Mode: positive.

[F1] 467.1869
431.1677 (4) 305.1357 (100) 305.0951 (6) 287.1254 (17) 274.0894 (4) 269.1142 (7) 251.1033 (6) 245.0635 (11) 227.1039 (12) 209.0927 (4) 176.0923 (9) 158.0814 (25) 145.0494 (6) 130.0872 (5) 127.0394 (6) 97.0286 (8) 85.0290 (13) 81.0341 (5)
Ion formula C18H31N2O12+; adduct and structure open. Estimated probability 1.00. RT 2.1 min.
Annotated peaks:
- m/z 81.0341 C5H5O+
- m/z 85.0290 C4H5O2+
- m/z 97.0286 C5H5O2+
- m/z 127.0394 C6H7O3+
- m/z 130.0872 C6H12NO2+
- m/z 145.0494 C6H9O4+
- m/z 158.0814 C7H12NO3+
- m/z 176.0923 C7H14NO4+
- m/z 209.0927 C10H13N2O3+
- m/z 227.1039 C10H15N2O4+
- m/z 245.0635 C5H13N2O9+
- m/z 251.1033 C12H15N2O4+
- m/z 269.1142 C12H17N2O5+
- m/z 287.1254 C12H19N2O6+
- m/z 305.1357 C12H21N2O7+

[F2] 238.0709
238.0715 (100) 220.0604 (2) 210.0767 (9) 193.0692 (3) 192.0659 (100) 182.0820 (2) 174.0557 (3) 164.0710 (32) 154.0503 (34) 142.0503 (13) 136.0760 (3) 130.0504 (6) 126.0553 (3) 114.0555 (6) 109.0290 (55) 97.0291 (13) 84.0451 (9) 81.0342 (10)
Ion formula C11H12NO5+; adduct and structure open. Likely class: Carboxylic acids and derivatives. Estimated probability 1.00. RT 2.1 min.
Annotated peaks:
- m/z 81.0342 C5H5O+
- m/z 84.0451 C4H6NO+
- m/z 97.0291 C5H5O2+
- m/z 109.0290 C6H5O2+
- m/z 114.0555 C5H8NO2+
- m/z 130.0504 C5H8NO3+
- m/z 142.0503 C6H8NO3+ (loss of C5H4O2)
- m/z 154.0503 C7H8NO3+ (loss of C4H4O2)
- m/z 164.0710 C9H10NO2+ (loss of C2H2O3)
- m/z 192.0659 C10H10NO3+ (loss of CH2O2)
- m/z 210.0767 C10H12NO4+ (loss of CO)
- m/z 238.0715 C11H12NO5+ (precursor)

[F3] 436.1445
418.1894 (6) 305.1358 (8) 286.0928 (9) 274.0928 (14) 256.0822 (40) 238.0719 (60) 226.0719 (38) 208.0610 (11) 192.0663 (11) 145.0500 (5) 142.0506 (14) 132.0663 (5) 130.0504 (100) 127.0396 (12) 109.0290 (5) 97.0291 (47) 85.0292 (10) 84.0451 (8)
Ion formula C17H26NO12+; adduct and structure open. Estimated probability 0.94. RT 2.1 min.
Annotated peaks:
- m/z 84.0451 C4H6NO+
- m/z 85.0292 C4H5O2+
- m/z 97.0291 C5H5O2+
- m/z 109.0290 C6H5O2+
- m/z 127.0396 C6H7O3+
- m/z 130.0504 C5H8NO3+
- m/z 132.0663 C5H10NO3+
- m/z 142.0506 C6H8NO3+
- m/z 145.0500 C6H9O4+
- m/z 192.0663 C10H10NO3+
- m/z 208.0610 C10H10NO4+
- m/z 226.0719 C10H12NO5+
- m/z 238.0719 C11H12NO5+
- m/z 256.0822 C11H14NO6+
- m/z 274.0928 C11H16NO7+
- m/z 286.0928 C12H16NO7+

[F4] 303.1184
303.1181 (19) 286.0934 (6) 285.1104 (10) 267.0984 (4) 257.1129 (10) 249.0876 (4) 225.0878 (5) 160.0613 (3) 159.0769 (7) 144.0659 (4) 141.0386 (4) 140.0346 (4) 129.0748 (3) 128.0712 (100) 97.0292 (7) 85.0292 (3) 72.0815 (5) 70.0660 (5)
Ion formula C12H19N2O7+; adduct and structure open. Likely class: Carboxylic acids and derivatives. Estimated probability 1.00. RT 2.1 min.
Annotated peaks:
- m/z 70.0660 C4H8N+
- m/z 72.0815 C4H10N+
- m/z 97.0292 C5H5O2+
- m/z 128.0712 C6H10NO2+
- m/z 159.0769 C6H11N2O3+
- m/z 225.0878 C10H13N2O4+ (loss of C2H6O3)
- m/z 249.0876 C12H13N2O4+ (loss of 3 H2O)
- m/z 267.0984 C12H15N2O5+ (loss of 2 H2O)
- m/z 285.1104 C12H17N2O6+ (loss of H2O)
- m/z 286.0934 C12H16NO7+ (loss of NH3)
- m/z 303.1181 C12H19N2O7+ (precursor)

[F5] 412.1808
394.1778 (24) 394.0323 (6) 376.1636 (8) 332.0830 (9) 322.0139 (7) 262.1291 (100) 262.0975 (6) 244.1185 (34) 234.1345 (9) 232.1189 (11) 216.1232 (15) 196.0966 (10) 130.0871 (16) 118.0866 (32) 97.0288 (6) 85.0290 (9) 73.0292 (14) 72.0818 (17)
C16H30NO11+; most likely C16H29NO11 as [M+H]+. No structure assigned. Likely class: Carboxylic acids and derivatives. Estimated probability 0.93. RT 2.1 min.
Annotated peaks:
- m/z 72.0818 C4H10N+
- m/z 73.0292 C3H5O2+
- m/z 85.0290 C4H5O2+
- m/z 97.0288 C5H5O2+
- m/z 118.0866 C5H12NO2+
- m/z 130.0871 C6H12NO2+
- m/z 216.1232 C10H18NO4+
- m/z 232.1189 C10H18NO5+
- m/z 234.1345 C10H20NO5+
- m/z 244.1185 C11H18NO5+
- m/z 262.1291 C11H20NO6+

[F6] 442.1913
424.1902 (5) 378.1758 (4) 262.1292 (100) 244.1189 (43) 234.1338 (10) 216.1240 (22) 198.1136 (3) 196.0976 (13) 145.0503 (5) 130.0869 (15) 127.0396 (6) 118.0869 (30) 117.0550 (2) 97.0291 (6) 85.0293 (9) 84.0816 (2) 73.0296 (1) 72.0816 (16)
C17H32NO12+; most likely C17H31NO12 as [M+H]+. No structure assigned. Estimated probability 0.99. RT 2.1 min.
Annotated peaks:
- m/z 72.0816 C4H10N+
- m/z 85.0293 C4H5O2+
- m/z 97.0291 C5H5O2+
- m/z 118.0869 C5H12NO2+
- m/z 127.0396 C6H7O3+
- m/z 130.0869 C6H12NO2+
- m/z 145.0503 C6H9O4+
- m/z 196.0976 C10H14NO3+
- m/z 216.1240 C10H18NO4+
- m/z 234.1338 C10H20NO5+
- m/z 244.1189 C11H18NO5+
- m/z 262.1292 C11H20NO6+

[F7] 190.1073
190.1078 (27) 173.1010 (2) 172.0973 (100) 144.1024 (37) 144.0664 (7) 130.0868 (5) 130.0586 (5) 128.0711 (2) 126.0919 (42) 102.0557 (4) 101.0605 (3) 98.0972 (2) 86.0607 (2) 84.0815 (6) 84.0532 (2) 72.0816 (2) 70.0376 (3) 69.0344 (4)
Ion formula C8H16NO4+; adduct and structure open. Likely class: Carboxylic acids and derivatives. Estimated probability 1.00. RT 2.1 min.
Annotated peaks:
- m/z 69.0344 C4H5O+
- m/z 84.0815 C5H10N+
- m/z 126.0919 C7H12NO+ (loss of CH2O2 + H2O)
- m/z 130.0868 C6H12NO2+ (loss of C2H4O2)
- m/z 144.0664 C6H10NO3+ (loss of C2H6O)
- m/z 144.1024 C7H14NO2+ (loss of CH2O2)
- m/z 172.0973 C8H14NO3+ (loss of H2O)
- m/z 190.1078 C8H16NO4+ (precursor)

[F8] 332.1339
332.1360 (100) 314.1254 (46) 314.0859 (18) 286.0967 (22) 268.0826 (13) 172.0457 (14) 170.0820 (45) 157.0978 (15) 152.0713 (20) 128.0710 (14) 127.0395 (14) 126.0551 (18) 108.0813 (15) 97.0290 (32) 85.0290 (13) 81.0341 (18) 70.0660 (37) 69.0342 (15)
Ion formula C14H22NO8+; adduct and structure open. Estimated probability 0.97. RT 2.1 min.
Annotated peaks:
- m/z 69.0342 C4H5O+
- m/z 70.0660 C4H8N+
- m/z 81.0341 C5H5O+
- m/z 85.0290 C4H5O2+
- m/z 97.0290 C5H5O2+
- m/z 108.0813 C7H10N+
- m/z 126.0551 C6H8NO2+
- m/z 127.0395 C6H7O3+
- m/z 128.0710 C6H10NO2+
- m/z 152.0713 C8H10NO2+
- m/z 170.0820 C8H12NO3+
- m/z 172.0457 C3H10NO7+
- m/z 268.0826 C12H14NO6+ (loss of C2H8O2)
- m/z 314.1254 C14H20NO7+ (loss of H2O)
- m/z 332.1360 C14H22NO8+ (precursor)

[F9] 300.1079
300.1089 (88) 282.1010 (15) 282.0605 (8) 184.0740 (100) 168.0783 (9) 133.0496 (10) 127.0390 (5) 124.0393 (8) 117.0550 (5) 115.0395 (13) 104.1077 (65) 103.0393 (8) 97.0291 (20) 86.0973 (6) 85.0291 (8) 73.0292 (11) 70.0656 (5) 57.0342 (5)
Level 4: C13H18NO7+. RT 2.1 min.
Annotated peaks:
- m/z 57.0342 C3H5O+
- m/z 70.0656 C4H8N+
- m/z 73.0292 C3H5O2+
- m/z 85.0291 C4H5O2+
- m/z 86.0973 C5H12N+
- m/z 97.0291 C5H5O2+
- m/z 103.0393 C4H7O3+
- m/z 104.1077 C5H14NO+
- m/z 115.0395 C5H7O3+
- m/z 117.0550 C5H9O3+
- m/z 124.0393 C6H6NO2+
- m/z 127.0390 C6H7O3+
- m/z 133.0496 C5H9O4+
- m/z 184.0740 C9H12O4+•
- m/z 300.1089 C13H18NO7+ (precursor)

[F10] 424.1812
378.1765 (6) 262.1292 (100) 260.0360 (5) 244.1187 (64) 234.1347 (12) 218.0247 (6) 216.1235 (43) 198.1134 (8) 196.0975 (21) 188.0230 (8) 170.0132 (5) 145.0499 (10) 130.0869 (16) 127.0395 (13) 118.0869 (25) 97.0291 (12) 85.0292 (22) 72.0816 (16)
Ion formula C17H30NO11+; adduct and structure open. Estimated probability 1.00. RT 2.1 min.
Annotated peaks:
- m/z 72.0816 C4H10N+
- m/z 85.0292 C4H5O2+
- m/z 97.0291 C5H5O2+
- m/z 118.0869 C5H12NO2+
- m/z 127.0395 C6H7O3+
- m/z 130.0869 C6H12NO2+
- m/z 145.0499 C6H9O4+
- m/z 196.0975 C10H14NO3+
- m/z 198.1134 C10H16NO3+
- m/z 216.1235 C10H18NO4+
- m/z 234.1347 C10H20NO5+
- m/z 244.1187 C11H18NO5+
- m/z 262.1292 C11H20NO6+
- m/z 378.1765 C16H28NO9+ (loss of CH2O2)

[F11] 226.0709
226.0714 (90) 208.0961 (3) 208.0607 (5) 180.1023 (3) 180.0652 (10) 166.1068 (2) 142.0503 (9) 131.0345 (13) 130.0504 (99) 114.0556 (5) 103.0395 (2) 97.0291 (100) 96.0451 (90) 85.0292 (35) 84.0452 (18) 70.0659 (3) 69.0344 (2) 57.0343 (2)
Ion formula C10H12NO5+; adduct and structure open. Estimated probability 1.00. RT 2.2 min.
Annotated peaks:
- m/z 84.0452 C4H6NO+
- m/z 85.0292 C4H5O2+
- m/z 96.0451 C5H6NO+
- m/z 97.0291 C5H5O2+
- m/z 114.0556 C5H8NO2+
- m/z 130.0504 C5H8NO3+ (loss of C5H4O2)
- m/z 131.0345 C5H7O4+ (loss of C5H5NO)
- m/z 142.0503 C6H8NO3+ (loss of C4H4O2)
- m/z 208.0607 C10H10NO4+ (loss of H2O)
- m/z 226.0714 C10H12NO5+ (precursor)

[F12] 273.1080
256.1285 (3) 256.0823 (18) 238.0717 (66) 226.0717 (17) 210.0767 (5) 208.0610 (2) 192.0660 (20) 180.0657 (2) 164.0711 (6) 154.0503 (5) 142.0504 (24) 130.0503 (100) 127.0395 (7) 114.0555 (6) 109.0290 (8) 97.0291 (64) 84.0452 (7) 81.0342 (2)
Ion formula C11H17N2O6+; adduct and structure open. Likely class: Carboxylic acids and derivatives. Estimated probability 1.00. RT 2.2 min.
Annotated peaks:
- m/z 84.0452 C4H6NO+
- m/z 97.0291 C5H5O2+
- m/z 109.0290 C6H5O2+
- m/z 114.0555 C5H8NO2+
- m/z 127.0395 C6H7O3+
- m/z 130.0503 C5H8NO3+
- m/z 142.0504 C6H8NO3+
- m/z 154.0503 C7H8NO3+
- m/z 164.0711 C9H10NO2+
- m/z 192.0660 C10H10NO3+ (loss of CH7NO3)
- m/z 210.0767 C10H12NO4+ (loss of CH5NO2)
- m/z 226.0717 C10H12NO5+ (loss of CH5NO)
- m/z 238.0717 C11H12NO5+ (loss of H2O + NH3)
- m/z 256.0823 C11H14NO6+ (loss of NH3)

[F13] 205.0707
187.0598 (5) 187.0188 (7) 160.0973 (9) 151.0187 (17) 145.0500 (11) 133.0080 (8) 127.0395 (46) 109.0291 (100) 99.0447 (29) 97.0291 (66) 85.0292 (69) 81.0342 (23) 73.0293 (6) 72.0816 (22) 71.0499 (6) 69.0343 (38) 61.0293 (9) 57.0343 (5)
Ion formula C8H13O6+; adduct and structure open. Estimated probability 1.00. RT 2.2 min.
Annotated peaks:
- m/z 57.0343 C3H5O+
- m/z 61.0293 C2H5O2+
- m/z 69.0343 C4H5O+
- m/z 71.0499 C4H7O+
- m/z 73.0293 C3H5O2+
- m/z 81.0342 C5H5O+
- m/z 85.0292 C4H5O2+
- m/z 97.0291 C5H5O2+
- m/z 99.0447 C5H7O2+
- m/z 109.0291 C6H5O2+ (loss of C2H8O4)
- m/z 127.0395 C6H7O3+ (loss of C2H6O3)
- m/z 145.0500 C6H9O4+ (loss of C2H4O2)

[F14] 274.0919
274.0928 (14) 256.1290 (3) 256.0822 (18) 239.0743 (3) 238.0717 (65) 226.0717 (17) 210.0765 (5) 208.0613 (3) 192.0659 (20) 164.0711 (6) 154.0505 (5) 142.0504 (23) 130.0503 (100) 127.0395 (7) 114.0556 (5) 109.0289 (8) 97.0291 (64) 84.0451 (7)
Ion formula C11H16NO7+; adduct and structure open. Likely class: Carboxylic acids and derivatives. Estimated probability 0.99. RT 2.2 min.
Annotated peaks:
- m/z 84.0451 C4H6NO+
- m/z 97.0291 C5H5O2+
- m/z 109.0289 C6H5O2+
- m/z 114.0556 C5H8NO2+
- m/z 127.0395 C6H7O3+
- m/z 130.0503 C5H8NO3+
- m/z 142.0504 C6H8NO3+
- m/z 154.0505 C7H8NO3+
- m/z 164.0711 C9H10NO2+
- m/z 192.0659 C10H10NO3+ (loss of CH6O4)
- m/z 210.0765 C10H12NO4+ (loss of CH2O2 + H2O)
- m/z 226.0717 C10H12NO5+ (loss of CH4O2)
- m/z 238.0717 C11H12NO5+ (loss of 2 H2O)
- m/z 256.0822 C11H14NO6+ (loss of H2O)
- m/z 274.0928 C11H16NO7+ (precursor)

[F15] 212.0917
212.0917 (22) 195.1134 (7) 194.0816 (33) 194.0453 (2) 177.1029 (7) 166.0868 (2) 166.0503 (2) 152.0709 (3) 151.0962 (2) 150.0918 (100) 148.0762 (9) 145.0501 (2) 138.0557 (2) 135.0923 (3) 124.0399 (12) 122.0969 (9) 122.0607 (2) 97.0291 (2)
Ion formula C10H14NO4+; adduct and structure open. Estimated probability 1.00. RT 2.2 min.
Annotated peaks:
- m/z 122.0969 C8H12N+ (loss of C2H2O4)
- m/z 124.0399 C6H6NO2+ (loss of C4H8O2)
- m/z 148.0762 C9H10NO+ (loss of CH2O2 + H2O)
- m/z 150.0918 C9H12NO+ (loss of CH2O3)
- m/z 194.0816 C10H12NO3+ (loss of H2O)
- m/z 212.0917 C10H14NO4+ (precursor)

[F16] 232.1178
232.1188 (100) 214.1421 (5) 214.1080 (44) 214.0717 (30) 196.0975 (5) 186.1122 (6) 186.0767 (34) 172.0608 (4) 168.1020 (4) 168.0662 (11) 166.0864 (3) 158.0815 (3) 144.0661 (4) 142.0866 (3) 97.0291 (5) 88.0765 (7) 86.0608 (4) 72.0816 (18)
Ion formula C10H18NO5+; adduct and structure open. Estimated probability 0.99. RT 2.2 min.
Annotated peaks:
- m/z 72.0816 C4H10N+
- m/z 86.0608 C4H8NO+
- m/z 88.0765 C4H10NO+
- m/z 97.0291 C5H5O2+
- m/z 142.0866 C7H12NO2+ (loss of C3H6O3)
- m/z 144.0661 C6H10NO3+ (loss of C4H8O2)
- m/z 158.0815 C7H12NO3+ (loss of C3H6O2)
- m/z 166.0864 C9H12NO2+ (loss of CH6O3)
- m/z 168.0662 C8H10NO3+ (loss of C2H8O2)
- m/z 168.1020 C9H14NO2+ (loss of CH2O2 + H2O)
- m/z 172.0608 C7H10NO4+ (loss of C3H8O)
- m/z 186.0767 C8H12NO4+ (loss of C2H6O)
- m/z 196.0975 C10H14NO3+ (loss of 2 H2O)
- m/z 214.1080 C10H16NO4+ (loss of H2O)
- m/z 232.1188 C10H18NO5+ (precursor)

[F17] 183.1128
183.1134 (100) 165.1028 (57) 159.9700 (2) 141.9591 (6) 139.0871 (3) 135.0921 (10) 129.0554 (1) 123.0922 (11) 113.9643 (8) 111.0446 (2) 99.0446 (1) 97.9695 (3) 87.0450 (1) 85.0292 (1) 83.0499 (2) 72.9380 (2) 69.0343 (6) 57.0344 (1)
C9H15N2O2+; most likely C9H14N2O2 as [M+H]+. No structure assigned. Estimated probability 0.75. RT 2.2 min.
Annotated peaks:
- m/z 69.0343 C4H5O+
- m/z 123.0922 C7H11N2+ (loss of C2H4O2)
- m/z 135.0921 C8H11N2+ (loss of CH4O2)
- m/z 139.0871 C7H11N2O+ (loss of C2H4O)
- m/z 165.1028 C9H13N2O+ (loss of H2O)
- m/z 183.1134 C9H15N2O2+ (precursor)

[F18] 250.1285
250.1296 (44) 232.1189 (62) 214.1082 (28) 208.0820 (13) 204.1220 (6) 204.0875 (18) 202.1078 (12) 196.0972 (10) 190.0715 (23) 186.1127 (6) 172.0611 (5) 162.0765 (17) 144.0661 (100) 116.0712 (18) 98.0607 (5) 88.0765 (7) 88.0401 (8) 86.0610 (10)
C10H20NO6+; most likely C10H19NO6 as [M+H]+. No structure assigned. Estimated probability 0.90. RT 2.2 min.
Annotated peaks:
- m/z 86.0610 C4H8NO+
- m/z 88.0401 C3H6NO2+
- m/z 88.0765 C4H10NO+
- m/z 98.0607 C5H8NO+
- m/z 116.0712 C5H10NO2+
- m/z 144.0661 C6H10NO3+
- m/z 162.0765 C6H12NO4+ (loss of C4H8O2)
- m/z 172.0611 C7H10NO4+ (loss of C3H10O2)
- m/z 186.1127 C9H16NO3+ (loss of CH2O2 + H2O)
- m/z 190.0715 C7H12NO5+ (loss of C3H8O)
- m/z 196.0972 C10H14NO3+ (loss of 3 H2O)
- m/z 202.1078 C9H16NO4+ (loss of CH4O2)
- m/z 204.0875 C8H14NO5+ (loss of C2H6O)
- m/z 208.0820 C7H14NO6+ (loss of C3H6)
- m/z 214.1082 C10H16NO4+ (loss of 2 H2O)
- m/z 232.1189 C10H18NO5+ (loss of H2O)
- m/z 250.1296 C10H20NO6+ (precursor)

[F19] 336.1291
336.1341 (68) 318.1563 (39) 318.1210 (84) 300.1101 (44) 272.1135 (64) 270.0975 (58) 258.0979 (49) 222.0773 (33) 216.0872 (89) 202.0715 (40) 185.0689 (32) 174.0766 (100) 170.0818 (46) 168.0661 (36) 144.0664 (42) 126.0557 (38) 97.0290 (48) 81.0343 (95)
No annotation. RT 2.3 min.

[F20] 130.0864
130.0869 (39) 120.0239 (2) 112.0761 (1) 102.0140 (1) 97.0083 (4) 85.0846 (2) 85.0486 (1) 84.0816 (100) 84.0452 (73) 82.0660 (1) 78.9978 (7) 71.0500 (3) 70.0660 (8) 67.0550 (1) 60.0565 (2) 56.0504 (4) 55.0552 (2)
Ion formula C6H12NO2+; adduct and structure open. Likely class: Carboxylic acids and derivatives. Estimated probability 1.00. RT 2.3 min.
Annotated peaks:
- m/z 70.0660 C4H8N+ (loss of C2H4O2)
- m/z 84.0452 C4H6NO+ (loss of C2H6O)
- m/z 84.0816 C5H10N+ (loss of CH2O2)
- m/z 130.0869 C6H12NO2+ (precursor)

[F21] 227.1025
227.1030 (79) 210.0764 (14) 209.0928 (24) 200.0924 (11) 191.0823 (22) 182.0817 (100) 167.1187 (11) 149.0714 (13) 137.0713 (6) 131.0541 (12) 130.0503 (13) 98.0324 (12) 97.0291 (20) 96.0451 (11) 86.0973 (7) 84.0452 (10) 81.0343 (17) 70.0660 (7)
Ion formula C10H15N2O4+; adduct and structure open. Estimated probability 1.00. RT 2.3 min.
Annotated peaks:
- m/z 70.0660 C4H8N+
- m/z 81.0343 C5H5O+
- m/z 84.0452 C4H6NO+
- m/z 86.0973 C5H12N+
- m/z 96.0451 C5H6NO+
- m/z 97.0291 C5H5O2+
- m/z 130.0503 C5H8NO3+ (loss of C5H7NO)
- m/z 137.0713 C7H9N2O+ (loss of C3H6O3)
- m/z 149.0714 C8H9N2O+ (loss of C2H6O3)
- m/z 182.0817 C9H12NO3+ (loss of CH3NO)
- m/z 191.0823 C10H11N2O2+ (loss of 2 H2O)
- m/z 200.0924 C9H14NO4+ (loss of HCN)
- m/z 209.0928 C10H13N2O3+ (loss of H2O)
- m/z 210.0764 C10H12NO4+ (loss of NH3)
- m/z 227.1030 C10H15N2O4+ (precursor)

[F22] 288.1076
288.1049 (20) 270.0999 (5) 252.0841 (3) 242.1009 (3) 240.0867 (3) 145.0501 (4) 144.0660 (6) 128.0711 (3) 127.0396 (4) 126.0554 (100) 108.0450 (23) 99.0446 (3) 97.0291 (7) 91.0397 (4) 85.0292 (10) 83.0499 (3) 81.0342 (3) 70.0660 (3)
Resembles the [M+H]+ spectrum of 2-methyl-3-[(2S,3R,4S,5S,6R)-3,4,5-trihydroxy-6-(hydroxymethyl)oxan-2-yl]oxypyran-4-one (Cc1occc(=O)c1OC1OC(CO)C(O)C(O)C1O, m/z 289.0918); the precursor differs by +HN -O. That gives C12H17NO7 ([M+H]+). The formula is firmer than the structure. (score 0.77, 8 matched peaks). RT 2.3 min.
Annotated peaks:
- m/z 81.0342 C5H5O+
- m/z 85.0292 C4H5O2+
- m/z 91.0397 C3H7O3+
- m/z 97.0291 C5H5O2+
- m/z 108.0450 C6H6NO+
- m/z 126.0554 C6H8NO2+
- m/z 127.0396 C6H7O3+
- m/z 144.0660 C6H10NO3+
- m/z 145.0501 C6H9O4+

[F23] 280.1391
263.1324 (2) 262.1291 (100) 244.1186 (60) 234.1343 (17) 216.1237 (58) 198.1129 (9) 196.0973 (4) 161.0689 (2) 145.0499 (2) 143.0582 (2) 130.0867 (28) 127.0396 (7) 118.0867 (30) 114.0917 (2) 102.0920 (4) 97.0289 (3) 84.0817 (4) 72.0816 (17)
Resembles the [M+H]+ spectrum of a known compound (CC(C)CC(NC(C=O)C(O)C(O)C(O)CO)C(=O)O, m/z 294.1547); the precursor differs by -CH2. Formula C11H21NO7, [M+H]+. The scaffold is a hypothesis. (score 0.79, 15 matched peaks). RT 2.3 min.
Annotated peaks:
- m/z 72.0816 C4H10N+
- m/z 97.0289 C5H5O2+
- m/z 114.0917 C6H12NO+
- m/z 118.0867 C5H12NO2+
- m/z 127.0396 C6H7O3+
- m/z 196.0973 C10H14NO3+ (loss of CH8O4)
- m/z 198.1129 C10H16NO3+ (loss of CH6O4)
- m/z 216.1237 C10H18NO4+ (loss of CH2O2 + H2O)
- m/z 234.1343 C10H20NO5+ (loss of CH2O2)
- m/z 244.1186 C11H18NO5+ (loss of 2 H2O)
- m/z 262.1291 C11H20NO6+ (loss of H2O)

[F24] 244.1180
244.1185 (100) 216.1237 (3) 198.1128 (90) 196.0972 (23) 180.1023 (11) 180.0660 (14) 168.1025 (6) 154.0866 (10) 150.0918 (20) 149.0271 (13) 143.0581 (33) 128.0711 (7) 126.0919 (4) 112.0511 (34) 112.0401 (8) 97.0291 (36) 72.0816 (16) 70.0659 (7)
Ion formula C11H18NO5+; adduct and structure open. Likely class: Carboxylic acids and derivatives. Estimated probability 0.98. May be an in-source fragment of F23. RT 2.3 min.
Annotated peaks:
- m/z 70.0659 C4H8N+
- m/z 72.0816 C4H10N+
- m/z 97.0291 C5H5O2+
- m/z 112.0401 C5H6NO2+
- m/z 128.0711 C6H10NO2+
- m/z 150.0918 C9H12NO+ (loss of C2H6O4)
- m/z 154.0866 C8H12NO2+ (loss of C3H6O3)
- m/z 168.1025 C9H14NO2+ (loss of C2H4O3)
- m/z 180.0660 C9H10NO3+ (loss of C2H8O2)
- m/z 180.1023 C10H14NO2+ (loss of CH2O2 + H2O)
- m/z 196.0972 C10H14NO3+ (loss of CH4O2)
- m/z 198.1128 C10H16NO3+ (loss of CH2O2)
- m/z 244.1185 C11H18NO5+ (precursor)

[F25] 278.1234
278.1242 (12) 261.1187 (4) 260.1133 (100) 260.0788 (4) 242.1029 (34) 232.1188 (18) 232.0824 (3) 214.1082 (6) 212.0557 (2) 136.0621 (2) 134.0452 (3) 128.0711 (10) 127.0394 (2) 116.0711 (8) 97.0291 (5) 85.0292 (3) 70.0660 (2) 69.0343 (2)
C11H20NO7+; most likely C11H19NO7 as [M+H]+. No structure assigned. Likely class: Carboxylic acids and derivatives. Estimated probability 0.96. RT 2.3 min.
Candidates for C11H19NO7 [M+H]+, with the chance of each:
- 0.27 N-(1-Deoxy-1-fructosyl)proline, O=C(O)C1CCCN1CC1(O)OC(CO)C(O)C1O
- 0.16 O=C(O)C1CCCN1CC1(O)OCC(O)C(O)C1O
- 0.04 O=C(OCC1OC(O)C(O)C(O)C1O)C1CCCN1
- 0.04 O=CC(O)C(O)C(O)C(O)CN1CCCC1C(=O)O (in silico)
- 0.49 none of these
Annotated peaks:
- m/z 97.0291 C5H5O2+
- m/z 116.0711 C5H10NO2+
- m/z 128.0711 C6H10NO2+
- m/z 214.1082 C10H16NO4+ (loss of CH2O2 + H2O)
- m/z 232.1188 C10H18NO5+ (loss of CH2O2)
- m/z 242.1029 C11H16NO5+ (loss of 2 H2O)
- m/z 260.1133 C11H18NO6+ (loss of H2O)
- m/z 278.1242 C11H20NO7+ (precursor)

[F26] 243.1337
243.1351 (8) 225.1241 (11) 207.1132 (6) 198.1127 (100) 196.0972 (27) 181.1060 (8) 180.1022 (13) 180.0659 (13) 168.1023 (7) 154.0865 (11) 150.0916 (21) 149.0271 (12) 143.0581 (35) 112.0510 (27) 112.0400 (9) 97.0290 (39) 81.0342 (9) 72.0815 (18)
Ion formula C11H19N2O4+; adduct and structure open. Estimated probability 0.96. RT 2.3 min.
Annotated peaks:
- m/z 72.0815 C4H10N+
- m/z 81.0342 C5H5O+
- m/z 97.0290 C5H5O2+
- m/z 112.0400 C5H6NO2+
- m/z 150.0916 C9H12NO+ (loss of C2H7NO3)
- m/z 154.0865 C8H12NO2+ (loss of C3H7NO2)
- m/z 168.1023 C9H14NO2+ (loss of C2H5NO2)
- m/z 180.0659 C9H10NO3+ (loss of C2H9NO)
- m/z 180.1022 C10H14NO2+ (loss of CH5NO2)
- m/z 196.0972 C10H14NO3+ (loss of CH5NO)
- m/z 198.1127 C10H16NO3+ (loss of CH3NO)
- m/z 207.1132 C11H15N2O2+ (loss of 2 H2O)
- m/z 225.1241 C11H17N2O3+ (loss of H2O)
- m/z 243.1351 C11H19N2O4+ (precursor)

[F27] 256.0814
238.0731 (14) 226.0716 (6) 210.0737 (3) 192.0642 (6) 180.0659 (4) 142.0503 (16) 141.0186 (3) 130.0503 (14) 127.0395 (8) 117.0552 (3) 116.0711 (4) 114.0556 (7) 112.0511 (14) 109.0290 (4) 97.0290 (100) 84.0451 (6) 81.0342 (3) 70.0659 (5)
Ion formula C11H14NO6+; adduct and structure open. Likely class: Carboxylic acids and derivatives. Estimated probability 0.99. RT 2.3 min.
Annotated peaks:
- m/z 70.0659 C4H8N+
- m/z 84.0451 C4H6NO+
- m/z 97.0290 C5H5O2+
- m/z 114.0556 C5H8NO2+
- m/z 127.0395 C6H7O3+
- m/z 130.0503 C5H8NO3+
- m/z 142.0503 C6H8NO3+
- m/z 180.0659 C9H10NO3+ (loss of C2H4O3)
- m/z 226.0716 C10H12NO5+ (loss of CH2O)
- m/z 238.0731 C11H12NO5+ (loss of H2O)

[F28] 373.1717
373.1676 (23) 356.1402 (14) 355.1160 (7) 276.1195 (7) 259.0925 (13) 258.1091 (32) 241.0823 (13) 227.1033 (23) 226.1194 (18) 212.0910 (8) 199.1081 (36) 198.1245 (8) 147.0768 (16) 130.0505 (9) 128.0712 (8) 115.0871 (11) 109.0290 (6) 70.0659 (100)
C15H25N4O7+; most likely C15H24N4O7 as [M+H]+. No structure assigned. Likely class: Carboxylic acids and derivatives. Estimated probability 1.00. RT 2.3 min.
Annotated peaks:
- m/z 70.0659 C4H8N+
- m/z 109.0290 C6H5O2+
- m/z 115.0871 C5H11N2O+
- m/z 128.0712 C6H10NO2+
- m/z 130.0505 C5H8NO3+
- m/z 147.0768 C5H11N2O3+
- m/z 198.1245 C9H16N3O2+
- m/z 199.1081 C9H15N2O3+
- m/z 226.1194 C10H16N3O3+
- m/z 227.1033 C10H15N2O4+
- m/z 241.0823 C10H13N2O5+
- m/z 258.1091 C10H16N3O5+
- m/z 276.1195 C10H18N3O6+ (loss of C5H7NO)

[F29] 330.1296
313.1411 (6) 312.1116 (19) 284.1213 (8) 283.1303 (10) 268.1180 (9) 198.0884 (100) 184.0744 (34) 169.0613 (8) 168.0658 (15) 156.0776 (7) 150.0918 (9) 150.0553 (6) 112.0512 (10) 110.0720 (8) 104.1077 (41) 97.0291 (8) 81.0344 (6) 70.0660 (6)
No annotation. RT 2.3 min.

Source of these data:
Source given for the study: cereal vinegar sediment (food)
Instrument: Q Exactive HF-X
Extract: 80% methanol
Material: cereal vinegar sediment
Method: positive mode, HSS T3, Q Exactive HF-X
Data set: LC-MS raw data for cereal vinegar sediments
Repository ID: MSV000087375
